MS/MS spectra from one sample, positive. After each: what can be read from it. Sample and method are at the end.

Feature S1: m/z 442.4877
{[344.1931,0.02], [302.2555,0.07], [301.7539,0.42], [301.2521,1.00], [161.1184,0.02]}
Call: Unassigned. Elutes at 1478 s.

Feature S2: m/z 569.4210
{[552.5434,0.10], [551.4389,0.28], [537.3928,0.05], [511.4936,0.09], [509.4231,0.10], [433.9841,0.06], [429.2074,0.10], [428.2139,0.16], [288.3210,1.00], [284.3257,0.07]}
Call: Unassigned. Elutes at 1494 s.

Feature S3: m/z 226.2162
{[226.2164,1.00] (C14H28NO+ (precursor)), [209.1899,0.29] (C14H25O+), [191.1793,0.36] (C14H23+), [135.1167,0.10], [128.1068,0.08] (C7H14NO+), [121.1010,0.07] (C9H13+), [114.0911,0.11] (C6H12NO+), [111.1167,0.08] (C8H15+), [109.1009,0.07] (C8H13+), [97.1008,0.08] (C7H13+)}
Call: Ion formula C14H28NO+; adduct and structure open. Likely class: Fatty Acyls. Estimated probability 0.92. Elutes at 1519 s.

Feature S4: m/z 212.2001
{[212.2008,1.00] (C13H26NO+ (precursor)), [195.1743,0.21] (C13H23O+), [177.1638,0.23] (C13H21+), [142.1225,0.03] (C8H16NO+), [135.1167,0.03] (C10H15+), [128.1069,0.04] (C7H14NO+), [121.1010,0.03], [114.0911,0.04] (C6H12NO+), [97.1009,0.04] (C7H13+), [95.0852,0.03] (C7H11+)}
Call: Level 3: related to the [M+H]+ ion of delta-Tridecalactone, CCCCCCCCC1CCCC(=O)O1, with +HN -O (-0.9840 Da). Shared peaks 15, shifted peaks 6. That gives C13H25NO ([M+H]+). Most simply O replaced by NH (such as acid to amide), position undetermined. The scaffold is a hypothesis. Elutes at 1521 s.

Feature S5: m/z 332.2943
{[332.2947,1.00] (C22H38NO+ (precursor)), [315.2679,0.70] (C22H35O+), [297.2576,0.22] (C22H33+), [217.1951,0.13] (C16H25+), [205.1951,0.10] (C15H25+), [203.1794,0.12] (C15H23+), [191.1793,0.10] (C14H23+), [135.1168,0.11] (C10H15+), [121.1011,0.16] (C9H13+), [105.0697,0.10] (C8H9+)}
Call: Ion formula C22H38NO+; adduct and structure open. Likely class: Fatty Acyls. Estimated probability 1.00. Elutes at 1526 s.

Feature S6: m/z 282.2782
{[282.2789,1.00] (C18H36NO+ (precursor)), [265.2523,0.31] (C18H33O+), [247.2419,0.35] (C18H31+), [149.1323,0.10] (C11H17+), [135.1167,0.11] (C10H15+), [128.1068,0.09] (C7H14NO+), [114.0911,0.10] (C6H12NO+), [111.1166,0.09] (C8H15+), [97.1008,0.12] (C7H13+), [95.0852,0.08] (C7H11+)}
Call: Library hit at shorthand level: FA 18:1 amide | C18H35NO | [M+H]+. Class: fatty acid amide. Elutes at 1530 s.

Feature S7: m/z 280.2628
{[280.2634,1.00] (C18H34NO+ (precursor)), [263.2370,0.63] (C18H31O+), [245.2264,0.40] (C18H29+), [179.1794,0.05] (C13H23+), [165.1637,0.05] (C12H21+), [163.1483,0.04] (C12H19+), [149.1325,0.05] (C11H17+), [123.1168,0.05] (C9H15+), [109.1010,0.07] (C8H13+), [95.0852,0.06] (C7H11+)}
Call: Ion formula C18H34NO+; adduct and structure open. Likely class: Fatty Acyls. Estimated probability 1.00. Elutes at 1533 s.

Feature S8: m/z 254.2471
{[254.2477,1.00] (C16H32NO+ (precursor)), [237.2214,0.34] (C16H29O+), [219.2108,0.43] (C16H27+), [163.1481,0.10], [149.1325,0.13], [135.1169,0.15] (C10H15+), [128.1070,0.10] (C7H14NO+), [121.1011,0.09] (C9H13+), [114.0912,0.12] (C6H12NO+), [97.1009,0.14] (C7H13+)}
Call: Ion C16H32NO+, likely [M+H]+ of C16H31NO; structure open. Likely class: Fatty Acyls. Estimated probability 0.91. Elutes at 1537 s.

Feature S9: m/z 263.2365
{[263.2366,1.00] (C18H31O+ (precursor)), [245.2261,0.27] (C18H29+), [161.1323,0.06] (C12H17+), [151.1479,0.05] (C11H19+), [137.1323,0.06] (C10H17+), [133.1010,0.05] (C10H13+), [123.1167,0.12] (C9H15+), [121.1009,0.07] (C9H13+), [109.1009,0.17] (C8H13+), [95.0851,0.18] (C7H11+)}
Call: Ion formula C18H31O+; adduct and structure open. Likely class: Fatty Acyls. Estimated probability 1.00. Elutes at 1552 s.

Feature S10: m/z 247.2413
{[247.2418,1.00] (C18H31+ (precursor)), [191.1792,0.05] (C14H23+), [177.1637,0.06] (C13H21+), [163.1480,0.09] (C12H19+), [149.1323,0.14] (C11H17+), [135.1167,0.17] (C10H15+), [121.1010,0.10] (C9H13+), [109.1009,0.04] (C8H13+), [107.0853,0.04] (C8H11+), [95.0852,0.04] (C7H11+)}
Call: Ion formula C18H31+; adduct and structure open. Estimated probability 1.00. Elutes at 1572 s.

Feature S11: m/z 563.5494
{[563.5522,0.09] (C36H71N2O2+ (precursor)), [546.5211,0.19], [282.2793,1.00] (C18H36NO+), [265.2521,0.27] (C18H33O+), [247.2425,0.29] (C18H31+), [149.1323,0.06] (C11H17+), [128.1060,0.08] (C7H14NO+), [114.0907,0.08] (C6H12NO+), [97.1010,0.06] (C7H13+), [95.0854,0.06] (C7H11+)}
Call: Ion formula C36H71N2O2+; adduct and structure open. Likely class: Fatty Acyls. Estimated probability 1.00. Elutes at 1580 s.

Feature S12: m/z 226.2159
{[226.2164,1.00] (C14H28NO+ (precursor)), [209.1898,0.32] (C14H25O+), [191.1792,0.47] (C14H23+), [173.1324,0.14], [135.1167,0.17], [121.1010,0.14] (C9H13+), [114.0910,0.15] (C6H12NO+), [111.1166,0.11] (C8H15+), [97.1008,0.14] (C7H13+), [95.0852,0.15] (C7H11+)}
Call: Ion formula C14H28NO+; adduct and structure open. Likely class: Fatty Acyls. Estimated probability 0.92. Elutes at 1585 s.

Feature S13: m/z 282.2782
{[282.2791,1.00] (C18H36NO+ (precursor)), [265.2525,0.31] (C18H33O+), [247.2421,0.34] (C18H31+), [149.1324,0.11] (C11H17+), [135.1169,0.11] (C10H15+), [128.1070,0.09] (C7H14NO+), [114.0912,0.10] (C6H12NO+), [111.1167,0.10] (C8H15+), [97.1009,0.13] (C7H13+), [95.0852,0.08] (C7H11+)}
Call: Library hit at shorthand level: FA 18:1 amide | C18H35NO | [M+H]+. Class: fatty acid amide. Elutes at 1597 s.

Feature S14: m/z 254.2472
{[254.2474,1.00] (C16H32NO+ (precursor)), [237.2211,0.25] (C16H29O+), [219.2106,0.25] (C16H27+), [163.1480,0.04], [149.1323,0.05], [142.1225,0.03] (C8H16NO+), [135.1167,0.05] (C10H15+), [128.1068,0.04] (C7H14NO+), [114.0911,0.05] (C6H12NO+), [97.1008,0.05] (C7H13+)}
Call: Ion C16H32NO+, likely [M+H]+ of C16H31NO; structure open. Likely class: Fatty Acyls. Estimated probability 0.91. Elutes at 1600 s.

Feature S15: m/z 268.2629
{[268.2630,1.00] (C17H34NO+ (precursor)), [251.2366,0.17] (C17H31O+), [233.2262,0.18] (C17H29+), [163.1479,0.03], [149.1322,0.04], [135.1166,0.04] (C10H15+), [128.1068,0.03] (C7H14NO+), [114.0911,0.04] (C6H12NO+), [109.1009,0.03] (C8H13+), [97.1008,0.04] (C7H13+)}
Call: Ion formula C17H34NO+; adduct and structure open. Estimated probability 0.98. Elutes at 1604 s.

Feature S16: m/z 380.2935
{[380.2944,1.00] (C26H38NO+ (precursor)), [338.2364,0.01], [324.2319,0.30] (C22H30NO+), [320.2252,0.02], [268.1692,0.40] (C18H22NO+), [212.1068,0.15] (C14H14NO+), [128.9533,0.02]}
Call: Ion C26H38NO+, likely [M+H]+ of C26H37NO; structure open. Estimated probability 0.92. Elutes at 1622 s.
Chance of each structure for C26H37NO [M+H]+: 2-phenyl-N-(2,4,6-tritert-butylphenyl)acetamide, CC(C)(C)c1cc(C(C)(C)C)c(NC(=O)Cc2ccccc2)c(C(C)(C)C)c1 (0.22); Cc1ccc(C(=O)Nc2c(C(C)(C)C)cc(C(C)(C)C)cc2C(C)(C)C)cc1 (in silico) (0.04); not listed (0.74)

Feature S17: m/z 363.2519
{[345.3149,0.04], [307.2568,0.02], [285.9648,0.02], [283.6884,0.03], [163.1474,0.04], [149.0232,1.00] (C8H5O3+), [123.1166,0.05] (C9H15+), [121.1014,0.03], [109.1010,0.03], [95.0853,0.05] (C7H11+)}
Call: Ion C22H35O4+, likely [M+H]+ of C22H34O4; structure open. Likely class: Benzene and substituted derivatives. Estimated probability 0.97. Elutes at 1630 s.
Chance of each structure for C22H34O4 [M+H]+: Diheptyl phthalate, CCCCCCCOC(=O)c1ccccc1C(=O)OCCCCCCC (0.09); 2-tetradecoxycarbonylbenzoic acid, CCCCCCCCCCCCCCOC(=O)c1ccccc1C(=O)O (0.05); Diisoheptyl phthalate, CC(C)CCCCOC(=O)c1ccccc1C(=O)OCCCCC(C)C (0.04); not listed (0.82)

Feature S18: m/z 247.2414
{[247.2418,1.00] (C18H31+ (precursor)), [191.1793,0.05] (C14H23+), [177.1637,0.06] (C13H21+), [163.1480,0.09] (C12H19+), [149.1323,0.13] (C11H17+), [135.1167,0.16] (C10H15+), [121.1010,0.10] (C9H13+), [109.1009,0.03] (C8H13+), [107.0853,0.04] (C8H11+), [95.0851,0.04] (C7H11+)}
Call: Ion formula C18H31+; adduct and structure open. Estimated probability 1.00. Elutes at 1636 s.

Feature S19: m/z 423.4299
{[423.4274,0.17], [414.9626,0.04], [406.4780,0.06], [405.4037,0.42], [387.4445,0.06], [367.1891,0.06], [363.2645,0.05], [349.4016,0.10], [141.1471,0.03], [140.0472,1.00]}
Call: No confident match or formula. Elutes at 1642 s.

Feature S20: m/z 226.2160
{[226.2162,1.00] (C14H28NO+ (precursor)), [209.1897,0.23] (C14H25O+), [191.1791,0.26] (C14H23+), [167.1538,0.03], [142.1224,0.03] (C8H16NO+), [135.1166,0.06], [128.1068,0.04] (C7H14NO+), [114.0910,0.05] (C6H12NO+), [111.1166,0.04] (C8H15+), [95.0851,0.03] (C7H11+)}
Call: Ion formula C14H28NO+; adduct and structure open. Likely class: Fatty Acyls. Estimated probability 0.92. Elutes at 1645 s.

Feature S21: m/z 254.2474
{[254.2476,1.00] (C16H32NO+ (precursor)), [237.2213,0.25] (C16H29O+), [219.2107,0.27] (C16H27+), [163.1480,0.04], [149.1324,0.06], [142.1226,0.04] (C8H16NO+), [135.1168,0.06] (C10H15+), [128.1069,0.05] (C7H14NO+), [114.0911,0.05] (C6H12NO+), [97.1009,0.05] (C7H13+)}
Call: Ion C16H32NO+, likely [M+H]+ of C16H31NO; structure open. Likely class: Fatty Acyls. Estimated probability 0.91. Elutes at 1662 s.

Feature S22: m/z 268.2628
{[268.2631,1.00] (C17H34NO+ (precursor)), [251.2367,0.17] (C17H31O+), [233.2263,0.18] (C17H29+), [163.1478,0.03], [149.1323,0.04], [142.1226,0.03] (C8H16NO+), [135.1168,0.04] (C10H15+), [128.1068,0.03] (C7H14NO+), [114.0912,0.04] (C6H12NO+), [97.1008,0.05] (C7H13+)}
Call: Ion formula C17H34NO+; adduct and structure open. Estimated probability 0.97. Elutes at 1669 s.

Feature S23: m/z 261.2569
{[261.2572,1.00] (C19H33+ (precursor)), [205.1947,0.05] (C15H25+), [191.1791,0.05] (C14H23+), [177.1637,0.07] (C13H21+), [163.1479,0.09] (C12H19+), [149.1323,0.13] (C11H17+), [135.1167,0.16] (C10H15+), [121.1010,0.11] (C9H13+), [109.1008,0.04] (C8H13+), [95.0851,0.05] (C7H11+)}
Call: Ion formula C19H33+; adduct and structure open. Likely class: Unsaturated hydrocarbons. Estimated probability 1.00. Elutes at 1686 s.

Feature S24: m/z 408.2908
{[149.1322,0.54] (C11H17+), [137.1326,0.26] (C10H17+), [136.0426,1.00] (C4H10NO2S+), [135.1169,0.42] (C10H15+), [123.1166,0.51] (C9H15+), [121.1011,0.52] (C9H13+), [119.0158,0.28] (C4H7O2S+), [109.1008,0.72] (C8H13+), [107.0853,0.37] (C8H11+), [95.0852,0.70] (C7H11+)}
Call: Ion C24H42NO2S+, likely [M+H]+ of C24H41NO2S; structure open. Likely class: Prenol lipids. Estimated probability 0.92. Elutes at 1688 s.
Chance of each structure for C24H41NO2S [M+H]+: COC(=O)C(N)CSCC=C(C)CCC=C(C)CCC=C(C)CCC=C(C)C (0.33); COC(=O)C(CS)NCC=C(C)CCC=C(C)CCC=C(C)CCC=C(C)C (0.05); COC(=O)C(N)CSC(C=C(C)CCC=C(C)C)CC=C(C)CCC=C(C)C (0.03); not listed (0.59)

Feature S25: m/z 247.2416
{[247.2418,1.00] (C18H31+ (precursor)), [191.1791,0.05] (C14H23+), [177.1636,0.06] (C13H21+), [163.1479,0.09] (C12H19+), [149.1324,0.14] (C11H17+), [135.1167,0.16] (C10H15+), [121.1010,0.10] (C9H13+), [109.1009,0.04] (C8H13+), [107.0853,0.04] (C8H11+), [95.0852,0.04] (C7H11+)}
Call: Ion formula C18H31+; adduct and structure open. Estimated probability 1.00. Elutes at 1701 s.

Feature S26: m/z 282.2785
{[282.2791,1.00] (C18H36NO+ (precursor)), [265.2524,0.30] (C18H33O+), [247.2420,0.35] (C18H31+), [149.1324,0.11] (C11H17+), [135.1168,0.11] (C10H15+), [128.1069,0.09] (C7H14NO+), [114.0912,0.10] (C6H12NO+), [111.1166,0.09] (C8H15+), [97.1009,0.12] (C7H13+), [95.0852,0.09] (C7H11+)}
Call: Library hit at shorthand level: FA 18:1 amide | C18H35NO | [M+H]+. Belongs to fatty acid amide. Elutes at 1709 s.

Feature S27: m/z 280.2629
{[280.2632,1.00] (C18H34NO+ (precursor)), [263.2368,0.66] (C18H31O+), [245.2263,0.37] (C18H29+), [179.1793,0.05] (C13H23+), [165.1637,0.05] (C12H21+), [151.1480,0.04] (C11H19+), [149.1324,0.05] (C11H17+), [123.1167,0.05] (C9H15+), [109.1010,0.06] (C8H13+), [95.0852,0.06] (C7H11+)}
Call: Ion formula C18H34NO+; adduct and structure open. Likely class: Fatty Acyls. Estimated probability 1.00. Elutes at 1716 s.

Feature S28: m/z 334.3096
{[334.3099,1.00] (C22H40NO+ (precursor)), [317.2834,0.50] (C22H37O+), [299.2731,0.16] (C22H35+), [149.1324,0.04] (C11H17+), [137.1324,0.04] (C10H17+), [135.1167,0.04] (C10H15+), [123.1167,0.06] (C9H15+), [121.1008,0.04] (C9H13+), [109.1009,0.07] (C8H13+), [95.0852,0.08] (C7H11+)}
Call: Ion formula C22H40NO+; adduct and structure open. Estimated probability 1.00. Elutes at 1719 s.

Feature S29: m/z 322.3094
{[322.3086,1.00] (C21H40NO+ (precursor)), [305.2833,0.06] (C21H37O+), [287.2716,0.03] (C21H35+), [245.0944,0.01], [189.8425,0.01], [178.1326,0.01], [135.1161,0.01] (C10H15+), [123.1159,0.01] (C9H15+), [109.1013,0.01] (C8H13+), [95.0855,0.01] (C7H11+)}
Call: Ion formula C21H40NO+; adduct and structure open. Estimated probability 0.97. Elutes at 1765 s.

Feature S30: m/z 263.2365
{[263.2366,1.00] (C18H31O+ (precursor)), [245.2261,0.23] (C18H29+), [165.1635,0.04] (C12H21+), [163.1480,0.05] (C12H19+), [149.1322,0.05] (C11H17+), [137.1320,0.05] (C10H17+), [123.1166,0.09] (C9H15+), [121.1009,0.05] (C9H13+), [109.1009,0.13] (C8H13+), [95.0851,0.15] (C7H11+)}
Call: Ion formula C18H31O+; adduct and structure open. Likely class: Fatty Acyls. Estimated probability 1.00. Elutes at 1788 s.

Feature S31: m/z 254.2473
{[254.2475,1.00] (C16H32NO+ (precursor)), [237.2212,0.24] (C16H29O+), [219.2106,0.26] (C16H27+), [163.1480,0.04], [149.1324,0.06], [135.1168,0.06] (C10H15+), [128.1068,0.04] (C7H14NO+), [123.1166,0.03] (C9H15+), [114.0911,0.05] (C6H12NO+), [97.1008,0.05] (C7H13+)}
Call: Ion C16H32NO+, likely [M+H]+ of C16H31NO; structure open. Likely class: Fatty Acyls. Estimated probability 0.91. Elutes at 1794 s.

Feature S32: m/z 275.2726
{[275.2730,1.00] (C20H35+ (precursor)), [219.2105,0.04] (C16H27+), [191.1792,0.04] (C14H23+), [177.1637,0.05] (C13H21+), [163.1479,0.08] (C12H19+), [149.1323,0.12] (C11H17+), [135.1167,0.16] (C10H15+), [121.1009,0.10] (C9H13+), [109.1009,0.04] (C8H13+), [95.0852,0.05] (C7H11+)}
Call: Ion formula C20H35+; adduct and structure open. Likely class: Unsaturated hydrocarbons. Estimated probability 1.00. Elutes at 1801 s.

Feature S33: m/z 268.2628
{[268.2631,1.00] (C17H34NO+ (precursor)), [251.2367,0.18] (C17H31O+), [233.2262,0.19] (C17H29+), [163.1479,0.03], [149.1323,0.04], [135.1166,0.04] (C10H15+), [128.1068,0.04] (C7H14NO+), [114.0911,0.04] (C6H12NO+), [111.1166,0.03] (C8H15+), [97.1008,0.04] (C7H13+)}
Call: Ion formula C17H34NO+; adduct and structure open. Estimated probability 0.98. Elutes at 1819 s.

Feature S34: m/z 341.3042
{[341.3042,1.00] (C21H41O3+ (precursor)), [285.2785,0.13] (C18H37O2+), [267.2679,0.02] (C18H35O+), [137.1324,0.02] (C10H17+), [123.1165,0.07] (C9H15+), [111.1166,0.05] (C8H15+), [109.1008,0.11] (C8H13+), [103.0751,0.03] (C5H11O2+), [97.1008,0.08] (C7H13+), [95.0851,0.17] (C7H11+)}
Call: Ion formula C21H41O3+; adduct and structure open. Likely class: Glycerolipids. Estimated probability 1.00. Elutes at 1829 s.

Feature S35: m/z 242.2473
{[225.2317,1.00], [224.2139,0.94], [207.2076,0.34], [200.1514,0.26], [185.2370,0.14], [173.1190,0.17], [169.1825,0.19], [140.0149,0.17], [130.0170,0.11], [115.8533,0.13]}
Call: Unknown. Elutes at 1835 s.

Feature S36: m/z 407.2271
{[345.1743,0.04], [182.9779,0.21] (C4H7O4S2+), [171.1483,0.03], [164.9672,0.14] (C4H5O3S2+), [136.9723,1.00] (C3H5O2S2+), [123.1171,0.04], [111.1165,0.73] (C8H15+), [109.1012,0.03], [108.9771,0.07] (C2H5OS2+), [106.9619,0.03]}
Call: Ion C20H39O4S2+, likely [M+H]+ of C20H38O4S2; structure open. Estimated probability 0.97. Elutes at 1835 s.
Chance of each structure for C20H38O4S2 [M+H]+: CCCCC(CC)COC(=O)CSSCC(=O)OCC(CC)CCCC (0.26); CC(C)CCCCCOC(=O)CSSCC(=O)OCCCCCC(C)C (0.12); octyl 2-[(2-octoxy-2-oxoethyl)disulfanyl]acetate, CCCCCCCCOC(=O)CSSCC(=O)OCCCCCCCC (0.06); not listed (0.56)

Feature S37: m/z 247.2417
{[247.2417,1.00] (C18H31+ (precursor)), [191.1792,0.05] (C14H23+), [177.1637,0.06] (C13H21+), [163.1479,0.09] (C12H19+), [149.1322,0.14] (C11H17+), [135.1167,0.17] (C10H15+), [121.1010,0.10] (C9H13+), [109.1009,0.03] (C8H13+), [107.0853,0.04] (C8H11+), [95.0851,0.04] (C7H11+)}
Call: Ion formula C18H31+; adduct and structure open. Estimated probability 1.00. Elutes at 1837 s.

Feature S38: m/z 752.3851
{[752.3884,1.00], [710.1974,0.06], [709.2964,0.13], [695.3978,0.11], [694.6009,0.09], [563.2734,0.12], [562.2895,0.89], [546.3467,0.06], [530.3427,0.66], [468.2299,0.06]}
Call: No confident match or formula. Elutes at 1839 s.

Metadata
Organism or sample type: Homo sapiens
MS platform: LTQ Orbitrap Velos
Time: 12 hours
Method: lipidomics, positive mode
Material: Calu-3 2B4 cells
Treatment: MERS-CoV delta4b mutant infection
Project: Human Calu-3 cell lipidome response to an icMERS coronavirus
